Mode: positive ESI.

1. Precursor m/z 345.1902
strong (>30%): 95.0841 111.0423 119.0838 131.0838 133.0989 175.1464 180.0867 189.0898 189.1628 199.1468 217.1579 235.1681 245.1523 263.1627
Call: Ion C17H29O7+, likely [M+H]+ of C17H28O7; structure open. Estimated probability 0.97. Elutes at 211 s.
Structure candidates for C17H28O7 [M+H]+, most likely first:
- 0.10 3-hydroxytetradec-13-ene-1,3,4-tricarboxylic acid, C=CCCCCCCCCC(C(=O)O)C(O)(CCC(=O)O)C(=O)O
- 0.06 O=C1CCC(C(=O)O)(C(CCCCCCCCCCO)C(=O)O)O1
- 0.03 O=C(O)CCCCCCCCCCC(=O)CC(CC(=O)O)C(=O)O (in silico)
- 0.81 none of these

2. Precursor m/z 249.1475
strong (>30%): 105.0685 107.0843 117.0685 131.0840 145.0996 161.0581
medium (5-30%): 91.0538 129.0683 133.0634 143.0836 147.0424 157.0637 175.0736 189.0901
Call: Ion C15H21O3+, likely [M+H]+ of C15H20O3; structure open. Estimated probability 0.90. Elutes at 216 s.

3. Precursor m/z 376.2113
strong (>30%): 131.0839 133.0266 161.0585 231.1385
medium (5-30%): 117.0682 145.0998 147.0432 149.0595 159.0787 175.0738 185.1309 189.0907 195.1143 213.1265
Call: Composition C21H30NO5+; not identified further. Estimated probability 0.99. Elutes at 218 s.

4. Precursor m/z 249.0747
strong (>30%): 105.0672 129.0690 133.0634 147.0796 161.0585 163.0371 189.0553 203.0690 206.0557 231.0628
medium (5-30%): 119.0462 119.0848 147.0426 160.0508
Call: Composition C13H13O5+; not identified further. Estimated probability 0.99. Elutes at 219 s.

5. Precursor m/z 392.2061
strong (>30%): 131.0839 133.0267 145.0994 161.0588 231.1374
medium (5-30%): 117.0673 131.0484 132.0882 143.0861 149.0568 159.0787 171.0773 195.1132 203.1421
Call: Composition C21H30NO6+; not identified further. Estimated probability 0.98. Elutes at 233 s.

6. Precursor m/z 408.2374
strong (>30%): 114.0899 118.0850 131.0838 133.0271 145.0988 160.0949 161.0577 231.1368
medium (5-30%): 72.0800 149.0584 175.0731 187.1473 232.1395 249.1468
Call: Composition C22H34NO6+; not identified further. Likely class: Naphthofurans. Estimated probability 1.00. Elutes at 236 s.

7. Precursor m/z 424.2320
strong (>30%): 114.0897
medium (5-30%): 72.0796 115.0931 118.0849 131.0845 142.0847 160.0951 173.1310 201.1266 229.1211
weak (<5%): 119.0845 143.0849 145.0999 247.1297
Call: Ion C22H34NO7+, likely [M+H]+ of C22H33NO7; structure open. Likely class: Naphthofurans. Estimated probability 0.95. Elutes at 241 s.

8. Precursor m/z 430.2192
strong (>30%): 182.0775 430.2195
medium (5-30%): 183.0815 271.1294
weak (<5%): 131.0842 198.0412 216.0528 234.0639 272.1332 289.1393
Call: Neutral formula C22H33NO6 ([M+Na]+); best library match Berkedrimane B, SMILES CC(=O)NC(C(=O)OC1CCC(C)(C)C2CC=C3C(=O)OCC3(O)C12C)C(C)C. Belongs to Organoheterocyclic compounds / Naphthofurans. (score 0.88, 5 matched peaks). Elutes at 243 s.

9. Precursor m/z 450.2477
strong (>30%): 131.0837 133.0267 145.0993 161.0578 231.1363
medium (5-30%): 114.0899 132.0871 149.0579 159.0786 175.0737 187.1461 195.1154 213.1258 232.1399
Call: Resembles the [M+H]+ spectrum of Berkedrimane B (CC(=O)NC(C(=O)OC1CCC(C)(C)C2CC=C3C(=O)OCC3(O)C12C)C(C)C, m/z 408.2381); the precursor differs by +C2H2O. Formula C24H35NO7, [M+H]+. Elutes at 250 s.

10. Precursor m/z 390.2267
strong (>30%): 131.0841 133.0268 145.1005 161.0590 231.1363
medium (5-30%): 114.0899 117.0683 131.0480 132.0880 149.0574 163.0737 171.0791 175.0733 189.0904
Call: Composition C22H32NO5+; not identified further. Likely class: Naphthofurans. Estimated probability 1.00. Elutes at 250 s.

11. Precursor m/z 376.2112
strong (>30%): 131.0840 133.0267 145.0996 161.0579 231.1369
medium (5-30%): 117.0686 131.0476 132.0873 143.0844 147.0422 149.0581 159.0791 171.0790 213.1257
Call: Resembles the [M+H-H2O]+ spectrum of Berkedrimane B (CC(=O)NC(C(=O)OC1CCC(C)(C)C2CC=C3C(=O)OCC3(O)C12C)C(C)C, m/z 390.2275); the precursor differs by -CH2. Ion formula C21H30NO5+. Elutes at 255 s.

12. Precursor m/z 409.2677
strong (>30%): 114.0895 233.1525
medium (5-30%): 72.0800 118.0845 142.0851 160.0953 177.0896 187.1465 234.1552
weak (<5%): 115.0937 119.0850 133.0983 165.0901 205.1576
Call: Ion C22H37N2O5+, likely [M+NH4]+ of C22H33NO5; structure open. Estimated probability 0.96. Elutes at 258 s.
Structure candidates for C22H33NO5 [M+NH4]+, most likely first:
- 0.24 Purpuride, CC(=O)NC(C(=O)OC1CCC(C)(C)C2CCC3=C(COC3=O)C12C)C(C)C
- 0.76 none of these

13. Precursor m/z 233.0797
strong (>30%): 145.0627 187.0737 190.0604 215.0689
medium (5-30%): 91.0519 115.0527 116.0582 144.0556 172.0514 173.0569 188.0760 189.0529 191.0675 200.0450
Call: Composition C13H13O4+; not identified further. Estimated probability 1.00. Elutes at 263 s.

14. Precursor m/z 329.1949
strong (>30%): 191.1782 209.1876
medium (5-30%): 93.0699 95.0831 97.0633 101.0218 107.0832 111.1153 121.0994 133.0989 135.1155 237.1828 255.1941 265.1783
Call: Formula C17H28O6, ion [M+H]+. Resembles 2-[(1S)-1-carboxyundecyl]-5-oxotetrahydrofuran-2-carboxylic acid (CCCCCCCCCCC(C(=O)O)C1(C(=O)O)CCC(=O)O1) but not peak for peak; possibly an isomer. The spectrum does not place double bonds or branches. (Carboxylic acids and derivatives). Elutes at 277 s.

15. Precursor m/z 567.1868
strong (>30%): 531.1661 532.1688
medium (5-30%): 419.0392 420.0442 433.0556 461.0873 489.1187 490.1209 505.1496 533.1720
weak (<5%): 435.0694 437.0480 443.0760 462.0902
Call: Unknown. Elutes at 283 s.

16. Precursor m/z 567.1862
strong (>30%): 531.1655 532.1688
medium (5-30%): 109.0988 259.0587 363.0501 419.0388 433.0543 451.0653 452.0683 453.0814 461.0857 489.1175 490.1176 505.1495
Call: Formula only (level 4): ion C29H24FN8O4+; adduct uncertain. Elutes at 284 s.

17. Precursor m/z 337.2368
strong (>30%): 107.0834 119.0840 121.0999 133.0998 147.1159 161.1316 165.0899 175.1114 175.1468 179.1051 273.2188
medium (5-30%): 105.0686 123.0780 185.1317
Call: Ion C20H33O4+, likely [M+H]+ of C20H32O4; structure open. Estimated probability 0.91. Elutes at 298 s.
Structure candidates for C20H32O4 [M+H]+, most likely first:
- 0.07 Dihydroagathic acid, C=C1CCC2C(C)(C(=O)O)CCCC2(C)C1CCC(C)CC(=O)O
- 0.07 CC1=C(C(=O)O)CC2C1(C)CCC(C)C2(C)CCC(C)CC(=O)O
- 0.04 12S,13R-dihydroxylabda-8(17),14-dien-19-oic acid, C=CC(C)(O)C(O)CC1C(=C)CCC2C(C)(C(=O)O)CCCC12C
- 0.82 none of these

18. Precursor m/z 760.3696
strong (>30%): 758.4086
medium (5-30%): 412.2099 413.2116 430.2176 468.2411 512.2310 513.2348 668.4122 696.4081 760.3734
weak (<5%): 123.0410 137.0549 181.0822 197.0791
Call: Unassigned. Elutes at 316 s.

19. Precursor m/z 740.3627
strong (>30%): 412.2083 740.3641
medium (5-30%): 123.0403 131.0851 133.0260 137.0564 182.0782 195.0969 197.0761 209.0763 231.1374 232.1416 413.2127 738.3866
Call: Not annotated. Elutes at 319 s.

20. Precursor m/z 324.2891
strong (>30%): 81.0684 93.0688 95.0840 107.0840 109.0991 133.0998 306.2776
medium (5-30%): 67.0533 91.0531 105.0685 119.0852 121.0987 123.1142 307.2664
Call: Composition C20H38NO2+; not identified further. Estimated probability 1.00. Elutes at 328 s.

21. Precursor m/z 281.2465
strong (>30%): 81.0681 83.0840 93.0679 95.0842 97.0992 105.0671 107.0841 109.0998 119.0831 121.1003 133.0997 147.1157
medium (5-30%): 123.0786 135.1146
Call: Composition C18H33O2+; not identified further. Likely class: Fatty Acyls. Estimated probability 1.00. Elutes at 362 s.

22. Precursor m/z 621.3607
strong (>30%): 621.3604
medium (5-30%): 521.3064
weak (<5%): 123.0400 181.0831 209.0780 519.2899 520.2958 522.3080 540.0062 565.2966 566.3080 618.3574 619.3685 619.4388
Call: Unknown. Elutes at 375 s.

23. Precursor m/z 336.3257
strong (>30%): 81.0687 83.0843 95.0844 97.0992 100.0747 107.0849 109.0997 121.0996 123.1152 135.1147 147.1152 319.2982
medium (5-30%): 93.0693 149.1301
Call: Ion C22H42NO+, likely [M+H]+ of C22H41NO; structure open. Estimated probability 0.93. Elutes at 389 s.

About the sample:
Organism or sample type: Tausonia pullulans
Instrument: impact HD
Preparation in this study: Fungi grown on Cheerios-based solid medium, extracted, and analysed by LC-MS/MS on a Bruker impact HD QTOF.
Medium: Cheerios-based medium
Material: fungal culture extract
Study: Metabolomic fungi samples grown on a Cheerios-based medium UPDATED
